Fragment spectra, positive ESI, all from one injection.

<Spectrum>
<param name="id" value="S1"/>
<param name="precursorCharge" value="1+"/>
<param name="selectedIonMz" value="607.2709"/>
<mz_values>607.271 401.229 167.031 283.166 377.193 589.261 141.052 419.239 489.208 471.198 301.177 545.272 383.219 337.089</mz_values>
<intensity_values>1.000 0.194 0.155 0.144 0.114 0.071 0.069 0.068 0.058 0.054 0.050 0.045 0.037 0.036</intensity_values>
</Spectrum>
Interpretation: Assigned ions: 401.229 C22H34NaO5+, 167.031 C6H8NaO4+. C29H44NaO12+; most likely C29H44O12 as [M+Na]+. No structure assigned. (p = 0.99). Elutes at 242 s.

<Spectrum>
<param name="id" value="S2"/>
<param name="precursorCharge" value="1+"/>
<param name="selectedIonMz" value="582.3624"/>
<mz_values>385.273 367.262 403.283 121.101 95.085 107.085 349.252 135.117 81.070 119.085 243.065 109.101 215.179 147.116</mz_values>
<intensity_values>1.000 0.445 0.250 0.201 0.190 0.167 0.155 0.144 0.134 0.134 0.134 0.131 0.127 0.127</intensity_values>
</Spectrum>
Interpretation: Assigned ions: 403.283 C25H39O4+, 385.273 C25H37O3+, 121.101 C9H13+. C31H52NO9+; most likely C31H48O9 as [M+NH4]+. No structure assigned. (p = 0.92). Elutes at 295 s.

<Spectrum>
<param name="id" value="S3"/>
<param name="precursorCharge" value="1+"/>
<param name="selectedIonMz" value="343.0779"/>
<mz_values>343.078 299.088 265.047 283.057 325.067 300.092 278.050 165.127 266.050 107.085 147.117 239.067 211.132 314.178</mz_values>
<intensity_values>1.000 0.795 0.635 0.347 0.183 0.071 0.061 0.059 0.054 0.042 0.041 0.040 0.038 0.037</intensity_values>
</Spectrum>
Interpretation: Fragments: 299.088 C15H16NaO5+, 265.047 C14H10NaO4+. C16H16NaO7+; most likely C16H16O7 as [M+Na]+. No structure assigned. (p = 0.95). Elutes at 253 s.

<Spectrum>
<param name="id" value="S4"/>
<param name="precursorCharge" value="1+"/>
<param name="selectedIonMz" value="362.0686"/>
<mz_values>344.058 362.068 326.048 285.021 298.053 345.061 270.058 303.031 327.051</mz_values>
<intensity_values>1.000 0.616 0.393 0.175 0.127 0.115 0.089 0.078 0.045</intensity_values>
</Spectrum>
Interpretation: Peaks explained: 344.058 C17H14NO5S+, 326.048 C17H12NO4S+, 285.021 C15H9O4S+. C17H16NO6S+; most likely C17H15NO6S as [M+H]+. No structure assigned. (p = 0.86). Elutes at 258 s.

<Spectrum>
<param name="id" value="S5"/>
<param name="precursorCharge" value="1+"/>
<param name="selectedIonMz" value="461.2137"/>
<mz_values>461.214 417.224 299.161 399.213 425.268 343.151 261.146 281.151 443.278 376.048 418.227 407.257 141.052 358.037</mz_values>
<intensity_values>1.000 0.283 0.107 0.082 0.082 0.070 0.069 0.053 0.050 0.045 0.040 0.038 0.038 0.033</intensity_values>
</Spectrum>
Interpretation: Assigned ions: 417.224 C22H34NaO6+, 299.161 C17H24NaO3+. C23H34NaO8+; most likely C23H34O8 as [M+Na]+. No structure assigned. (p = 0.99). Elutes at 286 s.
Ranked candidates for C23H34O8 [M+Na]+: Ascospiroketal B, CC(CC=CC=CC1CCC2(CC3OC(=O)C(C)(CO)C3O2)O1)OC(=O)C(C)C(C)O 9% | Ascospiroketal A, CC(CC=CC=CC1CCC2(CC3OCC(C)(C(=O)O)C3O2)O1)OC(=O)C(C)C(C)O 7% | none of these 84%

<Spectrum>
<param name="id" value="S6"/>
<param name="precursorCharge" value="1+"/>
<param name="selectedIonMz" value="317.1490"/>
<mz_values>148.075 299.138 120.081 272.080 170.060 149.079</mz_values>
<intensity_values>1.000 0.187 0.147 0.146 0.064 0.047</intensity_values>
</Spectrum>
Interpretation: Fragment formulas: 299.138 C17H19N2O3+, 148.075 C9H10NO+. Tentative composition C17H21N2O4+. (p = 0.81). Elutes at 232 s.

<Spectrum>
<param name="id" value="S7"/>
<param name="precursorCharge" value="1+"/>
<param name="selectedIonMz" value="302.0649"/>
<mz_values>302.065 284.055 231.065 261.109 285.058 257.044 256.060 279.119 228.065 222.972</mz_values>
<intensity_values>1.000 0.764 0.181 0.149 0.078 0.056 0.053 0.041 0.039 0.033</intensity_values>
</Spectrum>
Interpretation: Main product ions: 284.055 C15H10NO5+, 257.044 C14H9O5+, 256.060 C14H10NO4+, 231.065 C13H11O4+. C15H12NO6+; most likely C15H11NO6 as [M+H]+. No structure assigned. (p = 0.98). Elutes at 239 s.

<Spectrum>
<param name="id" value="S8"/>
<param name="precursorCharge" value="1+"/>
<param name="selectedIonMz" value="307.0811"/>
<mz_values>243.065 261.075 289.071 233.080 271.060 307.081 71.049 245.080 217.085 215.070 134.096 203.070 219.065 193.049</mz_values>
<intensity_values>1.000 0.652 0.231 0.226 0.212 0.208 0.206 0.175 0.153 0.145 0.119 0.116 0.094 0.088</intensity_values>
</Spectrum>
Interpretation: Fragments: 261.075 C14H13O5+, 243.065 C14H11O4+. Ion formula C15H15O7+; adduct and structure open. (p = 1.00). Elutes at 264 s.

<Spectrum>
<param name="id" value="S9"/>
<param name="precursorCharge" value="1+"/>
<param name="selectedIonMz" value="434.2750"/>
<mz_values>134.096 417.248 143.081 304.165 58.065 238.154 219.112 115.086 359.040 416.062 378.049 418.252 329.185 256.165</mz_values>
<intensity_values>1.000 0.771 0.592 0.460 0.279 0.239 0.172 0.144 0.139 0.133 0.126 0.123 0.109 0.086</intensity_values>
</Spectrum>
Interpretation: Main product ions: 417.248 C22H33N4O4+, 304.165 C16H22N3O3+, 238.154 C12H20N3O2+, 143.081 C6H11N2O2+, 134.096 C9H12N+, 58.065 C3H8N+. C22H36N5O4+; most likely C22H32N4O4 as [M+NH4]+. No structure assigned. (p = 0.99). Elutes at 278 s.

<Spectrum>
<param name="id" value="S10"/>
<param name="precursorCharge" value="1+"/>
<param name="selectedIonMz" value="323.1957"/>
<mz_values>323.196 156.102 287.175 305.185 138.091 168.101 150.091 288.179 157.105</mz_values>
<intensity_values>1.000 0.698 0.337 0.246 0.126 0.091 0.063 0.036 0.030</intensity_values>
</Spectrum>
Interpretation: Fragment formulas: 287.175 C17H23N2O2+, 156.102 C8H14NO2+. Tentative composition C17H27N2O4+. (p = 0.82). Elutes at 286 s.

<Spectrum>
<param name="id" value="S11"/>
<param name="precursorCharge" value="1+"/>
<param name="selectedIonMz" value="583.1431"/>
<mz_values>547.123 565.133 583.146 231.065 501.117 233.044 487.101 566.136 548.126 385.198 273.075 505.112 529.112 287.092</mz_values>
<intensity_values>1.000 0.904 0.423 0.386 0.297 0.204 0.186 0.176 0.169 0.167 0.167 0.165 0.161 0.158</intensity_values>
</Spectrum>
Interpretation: Peaks explained: 565.133 C29H25O12+, 547.123 C29H23O11+, 231.065 C13H11O4+. Ion formula C29H27O13+; adduct and structure open. (p = 0.99). Elutes at 251 s.

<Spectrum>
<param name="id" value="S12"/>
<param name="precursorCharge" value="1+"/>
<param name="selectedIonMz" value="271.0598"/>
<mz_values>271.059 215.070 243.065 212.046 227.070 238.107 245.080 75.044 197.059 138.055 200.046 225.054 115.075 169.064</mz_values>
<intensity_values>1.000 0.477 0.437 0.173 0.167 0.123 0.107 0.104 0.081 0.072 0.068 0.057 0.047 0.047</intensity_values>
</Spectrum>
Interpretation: Peaks explained: 243.065 C14H11O4+, 215.070 C13H11O3+. Ion formula C15H11O5+; adduct and structure open. (p = 1.00). Elutes at 247 s.

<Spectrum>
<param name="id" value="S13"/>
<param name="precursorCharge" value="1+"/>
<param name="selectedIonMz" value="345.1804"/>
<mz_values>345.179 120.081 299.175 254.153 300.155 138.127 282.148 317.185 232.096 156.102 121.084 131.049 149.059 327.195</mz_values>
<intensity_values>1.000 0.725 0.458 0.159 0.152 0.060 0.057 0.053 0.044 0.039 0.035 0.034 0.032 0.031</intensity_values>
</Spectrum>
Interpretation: Peaks explained: 317.185 C18H25N2O3+, 299.175 C18H23N2O2+, 282.148 C18H20NO2+, 254.153 C17H20NO+, 138.127 C9H16N+, 120.081 C8H10N+. Ion formula C19H25N2O4+; adduct and structure open. (p = 0.99). Elutes at 267 s.

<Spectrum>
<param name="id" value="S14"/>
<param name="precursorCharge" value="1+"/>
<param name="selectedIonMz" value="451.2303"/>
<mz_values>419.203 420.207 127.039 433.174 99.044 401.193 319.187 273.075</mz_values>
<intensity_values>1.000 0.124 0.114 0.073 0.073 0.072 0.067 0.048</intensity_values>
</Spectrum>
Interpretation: C22H36NaO8+; most likely C22H36O8 as [M+Na]+. No structure assigned. (p = 0.93). Elutes at 250 s.

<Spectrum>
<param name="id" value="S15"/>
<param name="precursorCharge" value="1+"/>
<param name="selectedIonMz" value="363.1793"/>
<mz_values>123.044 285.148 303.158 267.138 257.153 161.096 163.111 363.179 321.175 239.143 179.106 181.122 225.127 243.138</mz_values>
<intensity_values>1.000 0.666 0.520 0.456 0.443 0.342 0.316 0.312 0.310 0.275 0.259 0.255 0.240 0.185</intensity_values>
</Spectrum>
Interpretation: Peaks explained: 303.158 C18H23O4+, 285.148 C18H21O3+, 267.138 C18H19O2+, 257.153 C17H21O2+, 161.096 C11H13O+, 123.044 C7H7O2+. C20H27O6+; most likely C20H26O6 as [M+H]+. No structure assigned. (p = 0.95). Elutes at 298 s.

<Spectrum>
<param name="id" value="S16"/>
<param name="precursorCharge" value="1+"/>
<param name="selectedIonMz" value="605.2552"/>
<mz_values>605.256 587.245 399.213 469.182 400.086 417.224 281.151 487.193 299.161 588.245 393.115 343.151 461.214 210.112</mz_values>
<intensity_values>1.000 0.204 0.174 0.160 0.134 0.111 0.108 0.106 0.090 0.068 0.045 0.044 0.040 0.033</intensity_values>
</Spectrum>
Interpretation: Peaks explained: 587.245 C29H40NaO11+, 487.193 C24H32NaO9+, 469.182 C24H30NaO8+, 417.224 C22H34NaO6+, 399.213 C22H32NaO5+, 281.151 C17H22NaO2+. C29H42NaO12+; most likely C29H42O12 as [M+Na]+. No structure assigned. (p = 0.99). Elutes at 270 s.

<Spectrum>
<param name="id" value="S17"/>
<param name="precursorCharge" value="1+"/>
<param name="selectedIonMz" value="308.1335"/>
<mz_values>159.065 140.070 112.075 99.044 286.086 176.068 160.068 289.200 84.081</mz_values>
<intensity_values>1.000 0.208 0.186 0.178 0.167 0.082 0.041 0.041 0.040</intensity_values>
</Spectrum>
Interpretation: Ion formula C12H22NO8+; adduct and structure open. (p = 0.97). Elutes at 225 s.

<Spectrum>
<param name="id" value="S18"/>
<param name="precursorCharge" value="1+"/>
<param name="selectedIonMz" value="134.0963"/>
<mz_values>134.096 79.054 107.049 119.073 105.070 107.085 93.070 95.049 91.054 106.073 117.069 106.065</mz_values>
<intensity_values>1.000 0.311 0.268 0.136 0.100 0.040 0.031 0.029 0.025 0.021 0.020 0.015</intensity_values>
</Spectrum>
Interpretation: Fragment formulas: 107.085 C8H11+, 105.070 C8H9+, 79.054 C6H7+. Ion formula C9H12N+; adduct and structure open. (p = 1.00). Elutes at 265 s.
Ranked candidates: Halostachine, CNCC(O)c1ccccc1 as [M+H-H2O]+ 8% | 2-methyl-1H-azonine, Cc1ccccccc[nH]1 as [M+H]+ 6% | 3-methyl-1H-azonine, Cc1cccccc[nH]c1 as [M+H]+ 4% | none of these 82%

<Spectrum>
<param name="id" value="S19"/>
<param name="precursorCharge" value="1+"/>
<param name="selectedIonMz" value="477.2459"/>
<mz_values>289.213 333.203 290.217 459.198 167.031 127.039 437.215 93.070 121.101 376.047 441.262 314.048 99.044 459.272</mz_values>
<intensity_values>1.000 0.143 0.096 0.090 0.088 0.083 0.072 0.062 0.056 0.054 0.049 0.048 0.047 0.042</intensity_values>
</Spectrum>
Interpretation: Assigned ions: 333.203 C18H30NaO4+, 289.213 C17H30NaO2+, 167.031 C6H8NaO4+, 127.039 C6H7O3+. C24H38NaO8+; most likely C24H38O8 as [M+Na]+. No structure assigned. (p = 0.95). Elutes at 281 s.

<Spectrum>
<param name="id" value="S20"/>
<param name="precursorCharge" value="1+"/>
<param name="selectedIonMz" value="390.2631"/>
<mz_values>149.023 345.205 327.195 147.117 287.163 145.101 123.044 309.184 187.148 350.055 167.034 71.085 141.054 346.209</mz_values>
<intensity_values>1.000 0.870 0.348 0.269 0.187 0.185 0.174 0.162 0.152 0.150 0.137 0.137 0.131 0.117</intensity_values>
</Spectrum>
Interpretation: Fragment formulas: 345.205 C21H29O4+, 327.195 C21H27O3+, 149.023 C8H5O3+. C23H36NO4+; most likely C23H32O4 as [M+NH4]+. No structure assigned. (p = 0.95). Elutes at 295 s.

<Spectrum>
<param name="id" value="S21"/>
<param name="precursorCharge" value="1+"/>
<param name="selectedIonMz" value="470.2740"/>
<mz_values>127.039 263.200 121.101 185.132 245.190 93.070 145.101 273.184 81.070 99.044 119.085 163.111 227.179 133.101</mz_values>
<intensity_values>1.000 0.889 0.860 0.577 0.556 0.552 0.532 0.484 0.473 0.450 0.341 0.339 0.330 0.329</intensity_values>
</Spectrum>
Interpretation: Fragment formulas: 263.200 C17H27O2+, 185.132 C14H17+, 127.039 C6H7O3+, 121.101 C9H13+. C24H40NO8+; most likely C24H36O8 as [M+NH4]+. No structure assigned. (p = 0.99). Elutes at 286 s.

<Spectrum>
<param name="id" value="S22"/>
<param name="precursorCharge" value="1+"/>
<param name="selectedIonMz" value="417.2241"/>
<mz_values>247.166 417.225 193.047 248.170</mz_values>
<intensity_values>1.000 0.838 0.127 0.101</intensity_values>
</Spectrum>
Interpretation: Peaks explained: 247.166 C14H24NaO2+, 193.047 C8H10NaO4+. C22H34NaO6+; most likely C22H34O6 as [M+Na]+. No structure assigned. (p = 0.96). Elutes at 230 s.
Ranked candidates for C22H34O6 [M+Na]+: Guignardone W, COC1CC(O)C2=C(CC3C(C(C)=CCC(O)C(C)(C)O)CCC3(C)O2)C1=O 44% | none of these 56%

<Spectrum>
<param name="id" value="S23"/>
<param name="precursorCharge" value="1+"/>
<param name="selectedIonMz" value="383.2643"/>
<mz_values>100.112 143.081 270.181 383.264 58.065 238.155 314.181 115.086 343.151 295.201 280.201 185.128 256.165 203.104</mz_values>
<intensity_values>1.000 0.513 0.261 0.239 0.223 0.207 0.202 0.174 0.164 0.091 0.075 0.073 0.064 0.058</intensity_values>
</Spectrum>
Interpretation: Assigned ions: 270.181 C13H24N3O3+, 238.155 C12H20N3O2+, 143.081 C6H11N2O2+, 115.086 C5H11N2O+, 100.112 C6H14N+, 58.065 C3H8N+. C19H35N4O4+; most likely C19H34N4O4 as [M+H]+. No structure assigned. (p = 0.99). Elutes at 269 s.

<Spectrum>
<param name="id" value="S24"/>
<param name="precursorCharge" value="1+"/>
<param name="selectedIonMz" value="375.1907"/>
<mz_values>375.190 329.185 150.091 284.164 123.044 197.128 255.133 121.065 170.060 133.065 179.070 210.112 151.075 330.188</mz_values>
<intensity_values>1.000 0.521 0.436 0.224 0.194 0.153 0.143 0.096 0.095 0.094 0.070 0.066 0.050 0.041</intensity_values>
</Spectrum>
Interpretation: Peaks explained: 329.185 C19H25N2O3+, 284.164 C18H22NO2+, 150.091 C9H12NO+. C20H27N2O5+; most likely C20H26N2O5 as [M+H]+. No structure assigned. (p = 0.85). Elutes at 235 s.

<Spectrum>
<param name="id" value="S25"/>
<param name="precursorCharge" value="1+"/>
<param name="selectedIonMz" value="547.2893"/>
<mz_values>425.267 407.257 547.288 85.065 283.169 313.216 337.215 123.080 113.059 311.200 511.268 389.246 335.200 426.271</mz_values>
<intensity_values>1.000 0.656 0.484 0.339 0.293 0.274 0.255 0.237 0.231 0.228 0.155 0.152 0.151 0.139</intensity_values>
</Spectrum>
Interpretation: Fragment formulas: 425.267 C27H37O4+, 407.257 C27H35O3+, 283.169 C19H23O2+, 85.065 C5H9O+. Tentative composition C30H43O9+. (p = 0.59). Elutes at 290 s.

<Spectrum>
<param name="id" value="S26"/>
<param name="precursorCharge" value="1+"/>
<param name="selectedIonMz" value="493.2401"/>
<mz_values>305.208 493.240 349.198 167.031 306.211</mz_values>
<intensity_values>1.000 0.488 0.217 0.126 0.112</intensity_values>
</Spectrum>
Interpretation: Fragments: 349.198 C18H30NaO5+, 305.208 C17H30NaO3+, 167.031 C6H8NaO4+. C24H38NaO9+; most likely C24H38O9 as [M+Na]+. No structure assigned. (p = 0.92). Elutes at 236 s.

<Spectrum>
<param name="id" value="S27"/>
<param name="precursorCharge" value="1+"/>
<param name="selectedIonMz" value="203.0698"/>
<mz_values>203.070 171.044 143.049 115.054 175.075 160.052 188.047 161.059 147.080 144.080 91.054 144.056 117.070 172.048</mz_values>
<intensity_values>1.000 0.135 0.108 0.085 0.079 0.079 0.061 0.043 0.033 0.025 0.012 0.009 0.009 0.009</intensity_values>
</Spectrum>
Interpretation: Assigned ions: 175.075 C11H11O2+, 171.044 C11H7O2+, 161.059 C10H9O2+, 147.080 C10H11O+, 143.049 C10H7O+, 115.054 C9H7+. Ion formula C12H11O3+; adduct and structure open. (p = 1.00). Elutes at 263 s.

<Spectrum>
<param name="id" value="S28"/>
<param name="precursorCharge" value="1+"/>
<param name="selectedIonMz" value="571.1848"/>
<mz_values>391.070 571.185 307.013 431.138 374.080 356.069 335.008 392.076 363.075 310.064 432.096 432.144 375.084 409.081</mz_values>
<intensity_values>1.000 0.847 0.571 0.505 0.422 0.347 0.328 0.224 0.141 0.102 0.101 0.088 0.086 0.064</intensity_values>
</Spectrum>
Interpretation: Formula C25H24F2N8O6 ([M+H]+), rings plus double bonds: 17. No structure assigned. Elutes at 271 s.

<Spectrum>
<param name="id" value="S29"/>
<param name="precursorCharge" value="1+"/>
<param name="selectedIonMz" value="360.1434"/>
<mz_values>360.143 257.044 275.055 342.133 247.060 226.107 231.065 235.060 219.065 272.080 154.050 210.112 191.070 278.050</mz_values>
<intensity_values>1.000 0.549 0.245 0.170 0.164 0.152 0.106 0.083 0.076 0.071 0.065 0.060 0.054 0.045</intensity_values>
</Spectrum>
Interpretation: Assigned ions: 342.133 C19H20NO5+, 275.055 C14H11O6+, 257.044 C14H9O5+, 247.060 C13H11O5+, 231.065 C13H11O4+, 226.107 C11H16NO4+. C19H22NO6+; most likely C19H21NO6 as [M+H]+. No structure assigned. (p = 0.81). Elutes at 255 s.

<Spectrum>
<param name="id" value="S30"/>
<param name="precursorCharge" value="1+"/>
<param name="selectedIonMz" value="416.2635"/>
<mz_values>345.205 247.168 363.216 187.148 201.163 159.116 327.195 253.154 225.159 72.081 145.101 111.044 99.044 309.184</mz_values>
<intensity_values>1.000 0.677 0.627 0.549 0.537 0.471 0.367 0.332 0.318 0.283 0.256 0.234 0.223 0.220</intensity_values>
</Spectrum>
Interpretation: Ion formula C21H38NO7+; adduct and structure open. (p = 0.93). Elutes at 223 s.

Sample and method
Species: Alternaria
MS platform: Q Exactive
Study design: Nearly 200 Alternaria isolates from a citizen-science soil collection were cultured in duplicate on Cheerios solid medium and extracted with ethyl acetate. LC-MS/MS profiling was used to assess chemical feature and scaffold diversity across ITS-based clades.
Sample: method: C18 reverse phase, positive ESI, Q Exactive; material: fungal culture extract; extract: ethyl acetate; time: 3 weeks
Data set: Chemical and Genetic Fungal Diversity
Repository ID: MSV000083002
